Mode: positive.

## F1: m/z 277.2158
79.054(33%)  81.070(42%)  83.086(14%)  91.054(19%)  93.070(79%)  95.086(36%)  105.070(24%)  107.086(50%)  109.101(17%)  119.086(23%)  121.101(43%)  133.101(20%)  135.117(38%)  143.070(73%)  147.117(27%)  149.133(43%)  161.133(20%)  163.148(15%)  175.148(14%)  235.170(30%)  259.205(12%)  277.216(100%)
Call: The ion is C18H29O2+. Confidence 1.00. It comes off at 4.2 min.
Assigned peaks: m/z 79.054 C6H7+; m/z 81.070 C6H9+; m/z 83.086 C6H11+; m/z 91.054 C7H7+; m/z 93.070 C7H9+; m/z 95.086 C7H11+; m/z 105.070 C8H9+; m/z 107.086 C8H11+; m/z 109.101 C8H13+; m/z 119.086 C9H11+; m/z 121.101 C9H13+; m/z 133.101 C10H13+; m/z 135.117 C10H15+; m/z 147.117 C11H15+; m/z 149.133 C11H17+; m/z 161.133 C12H17+; m/z 163.148 C12H19+; m/z 175.148 C13H19+; m/z 235.170 C15H23O2+; m/z 259.205 C18H27O+; m/z 277.216 precursor

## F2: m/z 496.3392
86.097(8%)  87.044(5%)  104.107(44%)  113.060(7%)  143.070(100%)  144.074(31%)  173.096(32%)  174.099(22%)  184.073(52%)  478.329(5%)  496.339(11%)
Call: lysophosphatidylcholine; LPC 16:0; C24H50NO7P; [M+H]+. It comes off at 5.0 min.
Assigned peaks: m/z 86.097 C5H12N+; m/z 87.044 C4H7O2+; m/z 104.107 C5H14NO+; m/z 113.060 C6H9O2+; m/z 143.070 C7H11O3+; m/z 173.096 C12H13O+; m/z 184.073 C5H15NO4P+; m/z 478.329 C24H49NO6P+; m/z 496.339 precursor

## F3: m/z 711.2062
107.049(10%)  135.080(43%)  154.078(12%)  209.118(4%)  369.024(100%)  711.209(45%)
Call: Not annotated. It comes off at 4.3 min.

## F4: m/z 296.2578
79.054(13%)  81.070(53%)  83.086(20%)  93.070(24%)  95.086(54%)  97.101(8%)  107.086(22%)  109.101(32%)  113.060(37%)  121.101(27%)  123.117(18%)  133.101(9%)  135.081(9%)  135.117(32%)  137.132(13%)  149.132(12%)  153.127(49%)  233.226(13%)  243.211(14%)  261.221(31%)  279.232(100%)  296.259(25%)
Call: The ion is C18H34NO2+. Confidence 1.00. It comes off at 5.1 min.
Assigned peaks: m/z 79.054 C6H7+; m/z 81.070 C6H9+; m/z 83.086 C6H11+; m/z 93.070 C7H9+; m/z 95.086 C7H11+; m/z 97.101 C7H13+; m/z 107.086 C8H11+; m/z 109.101 C8H13+; m/z 113.060 C6H9O2+; m/z 121.101 C9H13+; m/z 123.117 C9H15+; m/z 133.101 C10H13+; m/z 135.081 C9H11O+; m/z 135.117 C10H15+; m/z 137.132 C10H17+; m/z 149.132 C11H17+; m/z 153.127 C10H17O+; m/z 233.226 C17H29+; m/z 243.211 C18H27+; m/z 261.221 C18H29O+; m/z 279.232 C18H31O2+; m/z 296.259 precursor

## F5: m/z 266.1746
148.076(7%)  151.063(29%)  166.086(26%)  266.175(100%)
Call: C15H24NO3+; most likely C15H23NO3 as [M+H]+. No structure assigned. Confidence 1.00. It comes off at 5.0 min.
Assigned peaks: m/z 148.076 C9H10NO+; m/z 151.063 C8H9NO2+•; m/z 166.086 C9H12NO2+; m/z 266.175 precursor
Candidates for C15H23NO3 [M+H]+, with the chance of each: 2-butoxyethyl 4-(dimethylamino)benzoate, CCCCOCCOC(=O)c1ccc(N(C)C)cc1, p=46%; 6-hydroxyhexyl 4-(dimethylamino)benzoate, CN(C)c1ccc(C(=O)OCCCCCCO)cc1, p=23%; not listed, p=31%

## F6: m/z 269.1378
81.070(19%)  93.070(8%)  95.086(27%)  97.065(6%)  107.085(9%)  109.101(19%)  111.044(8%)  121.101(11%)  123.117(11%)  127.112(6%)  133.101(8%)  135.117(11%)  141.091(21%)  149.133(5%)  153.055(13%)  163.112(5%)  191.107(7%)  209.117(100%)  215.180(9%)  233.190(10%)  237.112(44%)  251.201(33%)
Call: C14H21O5+; most likely C14H20O5 as [M+H]+. No structure assigned. Confidence 0.97. It comes off at 4.9 min.
Assigned peaks: m/z 81.070 C6H9+; m/z 93.070 C7H9+; m/z 95.086 C7H11+; m/z 97.065 C6H9O+; m/z 107.085 C8H11+; m/z 109.101 C8H13+; m/z 111.044 C6H7O2+; m/z 121.101 C9H13+; m/z 123.117 C9H15+; m/z 127.112 C8H15O+; m/z 133.101 C10H13+; m/z 135.117 C10H15+; m/z 141.091 C8H13O2+; m/z 149.133 C11H17+; m/z 153.055 C8H9O3+; m/z 163.112 C11H15O+; m/z 191.107 C12H15O2+; m/z 209.117 C12H17O3+; m/z 237.112 C13H17O4+

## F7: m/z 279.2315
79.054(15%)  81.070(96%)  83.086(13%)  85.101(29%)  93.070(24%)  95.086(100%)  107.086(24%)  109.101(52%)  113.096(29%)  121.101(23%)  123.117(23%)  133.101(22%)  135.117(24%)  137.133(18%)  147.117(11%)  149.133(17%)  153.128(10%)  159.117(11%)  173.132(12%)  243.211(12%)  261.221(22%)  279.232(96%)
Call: The ion is C18H31O2+. Confidence 1.00. It comes off at 4.1 min.
Assigned peaks: m/z 79.054 C6H7+; m/z 81.070 C6H9+; m/z 83.086 C6H11+; m/z 85.101 C6H13+; m/z 93.070 C7H9+; m/z 95.086 C7H11+; m/z 107.086 C8H11+; m/z 109.101 C8H13+; m/z 113.096 C7H13O+; m/z 121.101 C9H13+; m/z 123.117 C9H15+; m/z 133.101 C10H13+; m/z 135.117 C10H15+; m/z 137.133 C10H17+; m/z 147.117 C11H15+; m/z 149.133 C11H17+; m/z 153.128 C10H17O+; m/z 243.211 C18H27+; m/z 261.221 C18H29O+; m/z 279.232 precursor

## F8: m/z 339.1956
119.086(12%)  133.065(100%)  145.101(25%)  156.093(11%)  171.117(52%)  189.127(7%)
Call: The ion is C22H27O3+. Confidence 1.00. It comes off at 4.6 min.
Assigned peaks: m/z 119.086 C9H11+; m/z 133.065 C9H9O+; m/z 145.101 C11H13+; m/z 156.093 C12H12+•; m/z 171.117 C13H15+; m/z 189.127 C13H17O+

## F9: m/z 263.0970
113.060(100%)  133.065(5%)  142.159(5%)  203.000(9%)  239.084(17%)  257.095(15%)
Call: Not annotated. It comes off at 4.8 min.

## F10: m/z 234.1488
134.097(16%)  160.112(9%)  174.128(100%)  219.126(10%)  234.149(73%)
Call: The ion is C14H20NO2+. Confidence 1.00. It comes off at 4.1 min.
Assigned peaks: m/z 134.097 C9H12N+; m/z 160.112 C11H14N+; m/z 174.128 C12H16N+; m/z 234.149 precursor

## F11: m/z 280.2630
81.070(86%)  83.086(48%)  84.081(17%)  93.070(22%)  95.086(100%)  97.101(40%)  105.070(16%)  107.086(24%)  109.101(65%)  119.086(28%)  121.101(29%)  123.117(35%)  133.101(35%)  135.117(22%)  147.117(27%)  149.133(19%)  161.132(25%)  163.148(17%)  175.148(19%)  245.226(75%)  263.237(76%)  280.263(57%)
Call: The ion is C18H34NO+. Confidence 0.99. It comes off at 4.9 min.
Assigned peaks: m/z 81.070 C6H9+; m/z 83.086 C6H11+; m/z 84.081 C5H10N+; m/z 93.070 C7H9+; m/z 95.086 C7H11+; m/z 97.101 C7H13+; m/z 105.070 C8H9+; m/z 107.086 C8H11+; m/z 109.101 C8H13+; m/z 119.086 C9H11+; m/z 121.101 C9H13+; m/z 123.117 C9H15+; m/z 133.101 C10H13+; m/z 135.117 C10H15+; m/z 147.117 C11H15+; m/z 149.133 C11H17+; m/z 163.148 C12H19+; m/z 245.226 C18H29+; m/z 263.237 C18H31O+; m/z 280.263 precursor

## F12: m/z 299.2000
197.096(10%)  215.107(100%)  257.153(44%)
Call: Ion formula probably C20H27O2+. Confidence 0.81. It comes off at 4.9 min.
Assigned peaks: m/z 197.096 C14H13O+; m/z 215.107 C14H15O2+; m/z 257.153 C17H21O2+

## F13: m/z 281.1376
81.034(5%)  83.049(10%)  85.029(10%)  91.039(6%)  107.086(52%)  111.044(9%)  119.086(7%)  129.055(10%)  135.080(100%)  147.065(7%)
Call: The ion is C15H21O5+. Confidence 0.99. It comes off at 4.5 min.
Assigned peaks: m/z 81.034 C5H5O+; m/z 83.049 C5H7O+; m/z 85.029 C4H5O2+; m/z 91.039 C3H7O3+; m/z 107.086 C8H11+; m/z 111.044 C6H7O2+; m/z 119.086 C9H11+; m/z 129.055 C6H9O3+; m/z 135.080 C9H11O+; m/z 147.065 C6H11O4+
Candidates for C15H22O6 [M+H-H2O]+, with the chance of each: Cc1ccc(C2OC(CO)C(O)C(C(O)CO)O2)cc1C, p=9%; Cc1ccc(C2OCC(O)C(C(O)C(O)CO)O2)c(C)c1, p=5%; not listed, p=86%

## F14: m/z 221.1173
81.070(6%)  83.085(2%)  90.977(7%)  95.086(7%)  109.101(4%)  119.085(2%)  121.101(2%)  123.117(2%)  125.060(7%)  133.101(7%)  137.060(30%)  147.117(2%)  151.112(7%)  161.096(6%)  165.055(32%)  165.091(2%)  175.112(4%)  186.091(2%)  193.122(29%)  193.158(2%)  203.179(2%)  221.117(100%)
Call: The ion is C13H17O3+. Confidence 1.00. It comes off at 5.0 min.
Assigned peaks: m/z 81.070 C6H9+; m/z 83.085 C6H11+; m/z 95.086 C7H11+; m/z 109.101 C8H13+; m/z 119.085 C9H11+; m/z 121.101 C9H13+; m/z 123.117 C9H15+; m/z 125.060 C7H9O2+; m/z 133.101 C10H13+; m/z 137.060 C8H9O2+; m/z 147.117 C11H15+; m/z 151.112 C10H15O+; m/z 161.096 C11H13O+; m/z 165.055 C9H9O3+; m/z 165.091 C10H13O2+; m/z 175.112 C12H15O+; m/z 193.122 C12H17O2+; m/z 221.117 precursor

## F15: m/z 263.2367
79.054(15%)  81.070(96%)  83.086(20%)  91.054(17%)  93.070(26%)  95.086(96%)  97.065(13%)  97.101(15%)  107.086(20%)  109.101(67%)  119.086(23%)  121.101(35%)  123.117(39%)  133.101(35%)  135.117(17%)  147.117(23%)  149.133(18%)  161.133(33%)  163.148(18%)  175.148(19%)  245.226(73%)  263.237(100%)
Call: The ion is C18H31O+. Confidence 1.00. It comes off at 5.0 min.
Assigned peaks: m/z 79.054 C6H7+; m/z 81.070 C6H9+; m/z 83.086 C6H11+; m/z 91.054 C7H7+; m/z 93.070 C7H9+; m/z 95.086 C7H11+; m/z 97.065 C6H9O+; m/z 97.101 C7H13+; m/z 107.086 C8H11+; m/z 109.101 C8H13+; m/z 119.086 C9H11+; m/z 121.101 C9H13+; m/z 123.117 C9H15+; m/z 133.101 C10H13+; m/z 135.117 C10H15+; m/z 147.117 C11H15+; m/z 149.133 C11H17+; m/z 161.133 C12H17+; m/z 163.148 C12H19+; m/z 175.148 C13H19+; m/z 245.226 C18H29+; m/z 263.237 precursor

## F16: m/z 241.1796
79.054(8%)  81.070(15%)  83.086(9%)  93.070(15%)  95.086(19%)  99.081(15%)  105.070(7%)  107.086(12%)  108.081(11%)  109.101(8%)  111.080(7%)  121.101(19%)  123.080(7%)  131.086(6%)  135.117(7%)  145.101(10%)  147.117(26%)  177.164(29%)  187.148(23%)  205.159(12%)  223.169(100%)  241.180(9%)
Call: Level 3: related to FA 18:2;O, with -C4H8 (-56.0626 Da). Formula C14H24O3, [M+H]+. Likely change: C4H8 fewer (shorter chain). The formula is firmer than the structure. It comes off at 3.9 min.
Assigned peaks: m/z 79.054 C6H7+; m/z 81.070 C6H9+; m/z 83.086 C6H11+; m/z 93.070 C7H9+; m/z 95.086 C7H11+; m/z 99.081 C6H11O+; m/z 105.070 C8H9+; m/z 107.086 C8H11+; m/z 109.101 C8H13+; m/z 111.080 C7H11O+; m/z 121.101 C9H13+; m/z 123.080 C8H11O+; m/z 131.086 C10H11+; m/z 135.117 C10H15+; m/z 145.101 C11H13+; m/z 147.117 C11H15+; m/z 177.164 C13H21+; m/z 187.148 C14H19+; m/z 205.159 C14H21O+; m/z 223.169 C14H23O2+; m/z 241.180 precursor

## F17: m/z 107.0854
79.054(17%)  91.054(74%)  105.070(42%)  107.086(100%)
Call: The ion is C8H11+. Confidence 1.00. It comes off at 4.5 min.
Assigned peaks: m/z 79.054 C6H7+; m/z 91.054 C7H7+; m/z 107.086 precursor
Candidates for C8H12O [M+H-H2O]+, with the chance of each: 2,5-dimethylcyclohexa-2,4-dien-1-ol, CC1=CC=C(C)C(O)C1, p=7%; 1,5-dimethylcyclohexa-2,4-dien-1-ol, CC1=CC=CC(C)(O)C1, p=6%; 1,4-dimethylcyclohexa-2,4-dien-1-ol, CC1=CCC(C)(O)C=C1, p=5%; not listed, p=82%

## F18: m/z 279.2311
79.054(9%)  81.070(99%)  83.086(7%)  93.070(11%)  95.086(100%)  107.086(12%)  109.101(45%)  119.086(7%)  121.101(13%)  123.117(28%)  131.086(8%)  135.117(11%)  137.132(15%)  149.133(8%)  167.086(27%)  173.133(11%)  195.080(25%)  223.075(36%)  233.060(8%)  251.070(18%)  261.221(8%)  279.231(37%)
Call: The ion is C18H31O2+. Confidence 1.00. It comes off at 5.0 min.
Assigned peaks: m/z 79.054 C6H7+; m/z 81.070 C6H9+; m/z 83.086 C6H11+; m/z 93.070 C7H9+; m/z 95.086 C7H11+; m/z 107.086 C8H11+; m/z 109.101 C8H13+; m/z 119.086 C9H11+; m/z 121.101 C9H13+; m/z 123.117 C9H15+; m/z 131.086 C10H11+; m/z 135.117 C10H15+; m/z 137.132 C10H17+; m/z 149.133 C11H17+; m/z 261.221 C18H29O+; m/z 279.231 precursor

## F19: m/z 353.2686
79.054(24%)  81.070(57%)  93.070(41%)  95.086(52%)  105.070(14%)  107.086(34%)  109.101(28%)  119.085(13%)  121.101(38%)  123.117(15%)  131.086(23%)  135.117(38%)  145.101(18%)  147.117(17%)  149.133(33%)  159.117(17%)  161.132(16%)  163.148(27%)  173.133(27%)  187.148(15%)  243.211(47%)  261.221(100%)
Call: Lipid MG 18:3 (C21H36O4, [M+H]+); chains and positions are not fixed. Confidence 0.92. It comes off at 4.7 min.
Assigned peaks: m/z 79.054 C6H7+; m/z 81.070 C6H9+; m/z 93.070 C7H9+; m/z 95.086 C7H11+; m/z 105.070 C8H9+; m/z 107.086 C8H11+; m/z 109.101 C8H13+; m/z 119.085 C9H11+; m/z 121.101 C9H13+; m/z 123.117 C9H15+; m/z 131.086 C10H11+; m/z 135.117 C10H15+; m/z 145.101 C11H13+; m/z 147.117 C11H15+; m/z 149.133 C11H17+; m/z 159.117 C12H15+; m/z 161.132 C12H17+; m/z 163.148 C12H19+; m/z 173.133 C13H17+; m/z 187.148 C14H19+; m/z 243.211 C18H27+; m/z 261.221 C18H29O+

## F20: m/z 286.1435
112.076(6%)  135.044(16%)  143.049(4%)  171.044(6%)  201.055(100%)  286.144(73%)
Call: Putatively Piperine (C17H19NO3, [M+H]+): O=C(C=CC=Cc1ccc2c(c1)OCO2)N1CCCCC1. It comes off at 4.3 min.
Assigned peaks: m/z 112.076 C6H10NO+ (piece *C(=O)N1CCCCC1); m/z 135.044 C8H7O2+; m/z 143.049 C10H7O+; m/z 171.044 C11H7O2+; m/z 201.055 C12H9O3+ (piece *C(=O)C=CC=Cc1ccc2c(c1)OCO2); m/z 286.144 precursor

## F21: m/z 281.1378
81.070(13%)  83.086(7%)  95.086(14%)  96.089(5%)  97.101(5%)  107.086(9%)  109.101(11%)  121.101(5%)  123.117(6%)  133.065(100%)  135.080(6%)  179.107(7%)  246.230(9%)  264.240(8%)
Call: The ion is C15H21O5+. Confidence 0.99. It comes off at 4.9 min.
Assigned peaks: m/z 81.070 C6H9+; m/z 83.086 C6H11+; m/z 95.086 C7H11+; m/z 97.101 C7H13+; m/z 107.086 C8H11+; m/z 109.101 C8H13+; m/z 121.101 C9H13+; m/z 123.117 C9H15+; m/z 133.065 C9H9O+; m/z 135.080 C9H11O+; m/z 179.107 C11H15O2+

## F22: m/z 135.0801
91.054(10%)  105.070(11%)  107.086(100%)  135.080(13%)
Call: The ion is C9H11O+. Confidence 1.00. It comes off at 4.5 min.
Assigned peaks: m/z 91.054 C7H7+; m/z 105.070 C8H9+; m/z 107.086 C8H11+; m/z 135.080 precursor

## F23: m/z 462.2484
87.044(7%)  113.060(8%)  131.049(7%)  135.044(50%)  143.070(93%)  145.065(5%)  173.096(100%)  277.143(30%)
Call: C25H36NO7+; most likely C25H32O7 as [M+NH4]+. No structure assigned. Confidence 0.99. It comes off at 4.3 min.
Assigned peaks: m/z 87.044 C4H7O2+; m/z 113.060 C6H9O2+; m/z 131.049 C9H7O+; m/z 135.044 C8H7O2+; m/z 143.070 C7H11O3+; m/z 145.065 C10H9O+; m/z 173.096 C12H13O+; m/z 277.143 C16H21O4+
Candidates for C25H32O7 [M+NH4]+, with the chance of each: C=C(C)C(=O)OCC(O)COc1ccc(C(C)(C)c2ccc(OCC(O)CO)cc2)cc1 (in silico), p=22%; not listed, p=78%

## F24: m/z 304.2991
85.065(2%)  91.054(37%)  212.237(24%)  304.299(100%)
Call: Benzododecinium, CCCCCCCCCCCC[N+](C)(C)Cc1ccccc1 or a close isomer (C21H38N, [M]+). Confidence 0.97. It comes off at 5.0 min.
Assigned peaks: m/z 91.054 C7H7+; m/z 212.237 C14H30N+; m/z 304.299 precursor
Candidates for C21H38N [M]+, with the chance of each: Benzododecinium, CCCCCCCCCCCC[N+](C)(C)Cc1ccccc1, p=97%; not listed, p=3%

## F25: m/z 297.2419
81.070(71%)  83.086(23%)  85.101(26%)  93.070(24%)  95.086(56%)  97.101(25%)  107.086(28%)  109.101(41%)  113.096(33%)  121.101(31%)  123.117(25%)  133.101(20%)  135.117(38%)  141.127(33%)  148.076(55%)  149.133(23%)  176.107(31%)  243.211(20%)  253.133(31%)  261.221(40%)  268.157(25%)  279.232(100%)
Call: The ion is C18H33O3+. Confidence 0.93. It comes off at 4.6 min.
Assigned peaks: m/z 81.070 C6H9+; m/z 83.086 C6H11+; m/z 85.101 C6H13+; m/z 93.070 C7H9+; m/z 95.086 C7H11+; m/z 97.101 C7H13+; m/z 107.086 C8H11+; m/z 109.101 C8H13+; m/z 113.096 C7H13O+; m/z 121.101 C9H13+; m/z 123.117 C9H15+; m/z 133.101 C10H13+; m/z 135.117 C10H15+; m/z 141.127 C9H17O+; m/z 149.133 C11H17+; m/z 243.211 C18H27+; m/z 261.221 C18H29O+; m/z 279.232 C18H31O2+

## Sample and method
Organism or sample type: Homo sapiens
Mass spectrometer: Q Exactive
Preparation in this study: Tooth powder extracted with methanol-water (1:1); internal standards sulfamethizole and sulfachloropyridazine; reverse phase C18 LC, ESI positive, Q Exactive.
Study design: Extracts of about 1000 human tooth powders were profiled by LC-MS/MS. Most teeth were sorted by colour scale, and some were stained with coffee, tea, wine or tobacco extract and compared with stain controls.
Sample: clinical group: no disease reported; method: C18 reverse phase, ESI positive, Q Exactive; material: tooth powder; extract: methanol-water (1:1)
Project: phase2 1000 teeth
Accession: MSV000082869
